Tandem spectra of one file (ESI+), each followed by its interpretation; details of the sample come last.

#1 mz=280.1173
67.0542: 216 C5H7+
81.0697: 330 C6H9+
95.0853: 316 C7H11+
109.1010: 220 C8H13+
150.0547: 296 C8H8NO2+
177.0905: 190 C11H13O2+
189.0914: 235 C12H13O2+
205.0855: 422 C12H13O3+
205.1333: 167
215.0696: 138 C13H11O3+
217.0855: 487 C13H13O3+
218.0892: 121
219.0642: 119 C12H11O4+
220.0964: 203 C12H14NO3+
233.0809: 156 C13H13O4+
233.1286: 127
238.1069: 1000 C12H16NO4+
243.0646: 535
244.0679: 139
258.0911: 649
261.0751: 376
262.1061: 638 C14H16NO4+
-> Composition C14H18NO5+; not identified further. (p = 0.99). RT = 232 s

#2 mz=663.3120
163.0362: 74 C7H8NaO3+
203.1038: 172 C11H16NaO2+
343.1505: 1000 C18H24NaO5+
344.1539: 104
-> Composition C36H48NaO10+; not identified further. (p = 0.92). RT = 232 s

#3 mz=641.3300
102.0912: 60
121.1008: 40 C9H13+
123.0438: 82 C7H7O2+
141.0544: 41 C7H9O3+
145.1009: 46 C11H13+
161.0956: 43 C11H13O+
163.1114: 197 C11H15O+
175.1112: 39
179.1064: 22
181.1219: 173 C11H17O2+
193.1217: 21
225.1271: 30
239.1426: 41 C17H19O+
243.1374: 31
249.1272: 31
257.1529: 80 C17H21O2+
267.1376: 147 C18H19O2+
285.1478: 217 C18H21O3+
303.1582: 278 C18H23O4+
304.1622: 30
321.1688: 1000 C18H25O5+
322.1722: 98
-> Composition C36H49O10+; not identified further. (p = 0.93). RT = 232 s

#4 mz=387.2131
163.0361: 14
247.1662: 499 C14H24NaO2+
248.1696: 48
387.2129: 1000 C21H32NaO5+ precursor
-> C21H32NaO5+; most likely C21H32O5 as [M+Na]+. No structure assigned. (p = 0.98). RT = 233 s.
Possible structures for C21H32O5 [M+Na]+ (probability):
0.22 Talarolutin B, CC1CC(=O)C2=C(O1)OC1(C)CCC3C(C)(C)C(O)CC(O)C3(C)C1C2
0.11 Tricycloalternarene 6a, CC(CCC(O)C(C)(C)O)C1=CCC2(C)OC3=C(CC12)C(=O)CCC3O
0.11 Tricycloalternarene E, CC(CO)CCCC(C)C1=CCC2(C)OC3=C(CC12O)C(=O)C(O)CC3
0.08 Tricycloalternarene 6b, CC(CCC(O)C(C)(C)O)C1=CCC2(C)OC3=C(CC12)C(=O)C(O)CC3
0.48 none of these

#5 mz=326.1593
81.0697: 659 C6H9+
84.0442: 248 C4H6NO+
100.0391: 454 C4H6NO2+
109.0645: 356 C7H9O+
126.0182: 286 C5H4NO3+
137.0958: 343 C9H13O+
144.0652: 561 C6H10NO3+
152.0338: 397 C7H6NO3+
165.0906: 616 C10H13O2+
170.0443: 296 C7H8NO4+
182.0808: 509 C9H12NO3+
188.0549: 1000 C7H10NO5+
200.0912: 630 C9H14NO4+
229.1218: 265 C15H17O2+
236.1275: 345 C13H18NO3+
244.1326: 287 C15H18NO2+
246.1118: 607 C14H16NO3+
264.1224: 416 C14H18NO4+
272.1274: 587 C16H18NO3+
280.1536: 763 C15H22NO4+
290.1379: 959 C16H20NO4+
308.1484: 825 C16H22NO5+
-> C16H24NO6+; most likely C16H23NO6 as [M+H]+. No structure assigned. (p = 0.98). RT = 234 s

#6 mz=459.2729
85.0646: 107 C5H9O+
95.0489: 49 C6H7O+
113.0594: 66 C6H9O2+
121.0645: 60 C8H9O+
123.0801: 88 C8H11O+
137.0957: 53 C9H13O+
173.0958: 63 C12H13O+
280.0472: 57
281.1536: 69 C19H21O2+
309.1839: 156 C21H25O2+
327.1946: 160 C21H27O3+
335.1995: 141
355.1891: 57 C22H27O4+
383.2203: 81 C24H31O4+
387.2306: 99 C27H31O2+
405.2412: 372 C27H33O3+
406.2444: 77
423.2517: 1000 C27H35O4+
424.2552: 183
441.2618: 428 C27H37O5+
442.2659: 76
459.2730: 386 C27H39O6+ precursor
-> Composition C27H39O6+; not identified further. Likely class: Steroids and steroid derivatives. (p = 0.99). RT = 234 s

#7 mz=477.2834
85.0627: 296
95.0469: 76
113.0572: 255
123.0778: 106
161.0931: 74
173.0958: 78 C12H13O+
263.1422: 83
281.1534: 144
293.1890: 108
309.1842: 108
311.1998: 188 C21H27O2+
327.1942: 111 C21H27O3+
335.2000: 141
387.2312: 97 C27H31O2+
401.2316: 88 C24H33O5+
405.2413: 345 C27H33O3+
423.2519: 566 C27H35O4+
424.2554: 93
441.2623: 1000 C27H37O5+
442.2657: 171
459.2729: 460 C27H39O6+
477.2840: 832 C27H41O7+ precursor
-> Composition C27H41O7+; not identified further. (p = 1.00). RT = 235 s

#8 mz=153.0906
55.0180: 144 C3H3O+
69.0334: 26 C4H5O+
69.0698: 24 C5H9+
79.0541: 61 C6H7+
81.0697: 24 C6H9+
83.0490: 25 C5H7O+
91.0540: 35 C7H7+
93.0697: 154 C7H9+
97.0282: 199 C5H5O2+
97.0645: 24 C6H9O+
105.0697: 19
107.0853: 174 C8H11+
109.0645: 35 C7H9O+
111.0439: 29 C6H7O2+
111.0802: 485 C7H11O+
112.0390: 17
112.0835: 22
115.0387: 140
125.0958: 293 C8H13O+
135.0801: 452 C9H11O+
136.0835: 31
153.0906: 1000 C9H13O2+ precursor
-> Composition C9H13O2+; not identified further. (p = 1.00). RT = 235 s

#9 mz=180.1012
67.0178: 104 C4H3O+
83.0125: 168 C4H3O2+
86.0962: 105
93.0697: 138 C7H9+
96.0442: 287 C5H6NO+
97.0282: 265 C5H5O2+
97.0646: 96 C6H9O+
107.0853: 104 C8H11+
110.0962: 102 C7H12N+
111.0802: 146 C7H11O+
115.0387: 153
121.0645: 105 C8H9O+
124.0390: 685 C6H6NO2+
125.0230: 188
135.0801: 186 C9H11O+
138.0910: 702 C8H12NO+
139.0751: 169 C8H11O2+
152.1066: 275 C9H14NO+
153.0906: 211 C9H13O2+
162.0909: 232 C10H12NO+
163.0749: 345 C10H11O2+
180.1015: 1000 C10H14NO2+ precursor
-> Ion formula probably C10H14NO2+. (p = 0.87). RT = 235 s

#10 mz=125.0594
53.0388: 104 C4H5+
55.0181: 388 C3H3O+
55.0545: 245 C4H7+
67.0179: 177 C4H3O+
68.0494: 76
69.0334: 136 C4H5O+
69.0698: 77 C5H9+
79.0541: 487 C6H7+
81.0697: 125 C6H9+
82.0649: 94
83.0126: 93 C4H3O2+
83.0490: 739 C5H7O+
84.0442: 302
95.0490: 105 C6H7O+
96.0442: 389
97.0283: 266 C5H5O2+
97.0646: 298 C6H9O+
98.0599: 119
107.0489: 757 C7H7O+
107.0853: 382
115.0387: 126
125.0595: 1000 C7H9O2+ precursor
-> Composition C7H9O2+; not identified further. (p = 1.00). RT = 240 s

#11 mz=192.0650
150.0546: 36
174.0546: 976 C10H8NO2+
175.0580: 52
192.0649: 1000 C10H10NO3+ precursor
-> Composition C10H10NO3+; not identified further. (p = 1.00). RT = 241 s

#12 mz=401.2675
81.0697: 778 C6H9+
93.0697: 705 C7H9+
95.0853: 1000 C7H11+
105.0697: 402 C8H9+
107.0853: 770 C8H11+
109.1010: 747 C8H13+
119.0853: 596 C9H11+
121.1010: 603 C9H13+
123.0801: 406 C8H11O+
133.1009: 584 C10H13+
135.1166: 449 C10H15+
145.1009: 401 C11H13+
147.1165: 467 C11H15+
151.0750: 363 C9H11O2+
157.1008: 314 C12H13+
159.1165: 492 C12H15+
171.1163: 301 C13H15+
173.1321: 332 C13H17+
261.1454: 302
365.2462: 459 C25H33O2+
383.2570: 531 C25H35O3+
401.2680: 754 C25H37O4+ precursor
-> Composition C25H37O4+; not identified further. (p = 1.00). RT = 244 s

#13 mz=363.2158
87.0439: 274 C4H7O2+
107.0854: 311 C8H11+
109.1010: 266 C8H13+
119.0853: 396 C9H11+
121.1010: 275 C9H13+
123.0438: 296 C7H7O2+
133.1009: 282 C10H13+
141.0543: 278 C7H9O3+
145.1009: 1000 C11H13+
147.1165: 435 C11H15+
150.0910: 653
159.1165: 331 C12H15+
163.0724: 754
168.1016: 633
177.0883: 559
187.1478: 870 C14H19+
205.1583: 500 C14H21O+
207.0987: 548
259.1323: 407 C16H19O3+
309.1837: 261 C21H25O2+
327.1944: 542 C21H27O3+
345.2062: 792 C21H29O4+
-> Composition C21H31O5+; not identified further. (p = 1.00). RT = 245 s

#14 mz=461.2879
85.0646: 56 C5H9O+
113.0594: 40
123.0801: 73 C8H11O+
149.0958: 34
161.0956: 36
163.1113: 36
173.0957: 47 C12H13O+
265.1582: 34
283.1686: 38
311.1996: 172 C21H27O2+
329.2101: 51 C21H29O3+
337.2150: 47
357.2047: 48 C22H29O4+
389.2462: 98 C27H33O2+
407.2567: 364 C27H35O3+
408.2598: 55
424.2556: 43
425.2674: 1000 C27H37O4+
426.2708: 161
443.2778: 221 C27H39O5+
444.2810: 37
461.2883: 336 C27H41O6+ precursor
-> Composition C27H41O6+; not identified further. Likely class: Steroids and steroid derivatives. (p = 0.98). RT = 245 s

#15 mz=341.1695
84.0806: 127 C5H10N+
120.0805: 42 C8H10N+
156.1015: 23 C8H14NO2+
168.1016: 379 C9H14NO2+
169.1045: 20
170.1171: 22 C9H16NO2+
184.1330: 66 C10H18NO2+
194.1174: 27 C11H16NO2+
196.0963: 23 C10H14NO3+
221.1645: 37 C13H21N2O+
249.1593: 52 C14H21N2O2+
267.1698: 556 C14H23N2O3+
268.1731: 44
278.0499: 51
295.1645: 433 C15H23N2O4+
296.1678: 38
313.1751: 448 C15H25N2O5+
314.1783: 39
319.0766: 32
323.1595: 167 C16H23N2O5+
324.1627: 18
341.1698: 1000 C16H25N2O6+ precursor
-> Composition C16H25N2O6+; not identified further. (p = 0.99). RT = 251 s

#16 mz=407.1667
177.0880: 21
185.0418: 38
207.0986: 22
275.1249: 60 C14H20NaO4+
293.1101: 26
345.2034: 28
347.1824: 40
357.1299: 78
375.1405: 1000 C18H24NaO7+
376.1438: 132
389.1932: 216
390.1959: 33
407.1654: 264 C19H28NaO8+ precursor
-> C19H28NaO8+; most likely C19H28O8 as [M+Na]+. No structure assigned. (p = 0.97). RT = 251 s

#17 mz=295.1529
67.0542: 78 C5H7+
81.0697: 43 C6H9+
93.0697: 55 C7H9+
95.0490: 62 C6H7O+
95.0853: 998 C7H11+
96.0886: 39
107.0853: 42 C8H11+
119.0852: 41 C9H11+
123.0801: 50 C8H11O+
127.0387: 79 C6H7O3+
153.0543: 1000 C8H9O3+
154.0576: 45
171.1163: 56 C13H15+
185.1322: 51 C14H17+
199.1111: 39
203.1062: 37
213.1269: 95 C15H17O+
231.1373: 93 C15H19O2+
241.1219: 62 C16H17O2+
249.1473: 97 C15H21O3+
259.1322: 45 C16H19O3+
295.1528: 109 C16H23O5+ precursor
-> C16H23O5+; most likely C16H22O5 as [M+H]+. No structure assigned. (p = 0.88). RT = 252 s

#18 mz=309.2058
71.0490: 413 C4H7O+
79.0541: 150 C6H7+
81.0697: 278 C6H9+
93.0697: 262 C7H9+
95.0853: 405 C7H11+
105.0696: 112 C8H9+
107.0853: 190 C8H11+
109.0646: 791 C7H9O+
119.0853: 125 C9H11+
121.1009: 264 C9H13+
135.1165: 372 C10H15+
137.0594: 1000 C8H9O2+
145.1008: 124 C11H13+
147.0801: 146 C10H11O+
163.1112: 107 C11H15O+
165.0907: 155 C10H13O2+
203.1062: 301
264.0649: 651
273.1843: 299 C18H25O2+
286.0858: 373
291.1952: 300 C18H27O3+
309.2055: 182 C18H29O4+ precursor
-> Composition C18H29O4+; not identified further. (p = 0.99). RT = 252 s

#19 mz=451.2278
185.0419: 34
247.1665: 23
289.1771: 33
319.1871: 106 C17H28NaO4+
349.1974: 26
401.1928: 62
408.1772: 88
419.2030: 1000 C21H32NaO7+
420.2063: 148
433.2195: 61 C22H34NaO7+
451.2295: 643 C22H36NaO8+ precursor
-> C22H36NaO8+; most likely C22H36O8 as [M+Na]+. No structure assigned. (p = 0.98). RT = 254 s

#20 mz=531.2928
95.0470: 11
118.0861: 23
138.0650: 22
153.0525: 9
198.1124: 13
209.1652: 14
225.1098: 9
237.1599: 11
345.1679: 11
403.2100: 12
404.2131: 15
455.2412: 11
481.2550: 28
499.2655: 352 C27H40NaO7+
500.2708: 44
531.2927: 1000 C28H44NaO8+ precursor
-> C28H44NaO8+; most likely C28H44O8 as [M+Na]+. No structure assigned. (p = 0.99). RT = 255 s

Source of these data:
Species: Alternaria
MS platform: Q Exactive
Study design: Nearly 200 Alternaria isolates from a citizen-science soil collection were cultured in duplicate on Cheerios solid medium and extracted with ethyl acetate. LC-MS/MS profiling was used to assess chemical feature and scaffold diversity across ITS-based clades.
Material: fungal culture extract
Method: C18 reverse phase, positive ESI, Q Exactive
Extract: ethyl acetate
Time: 3 weeks
Project: Chemical and Genetic Fungal Diversity
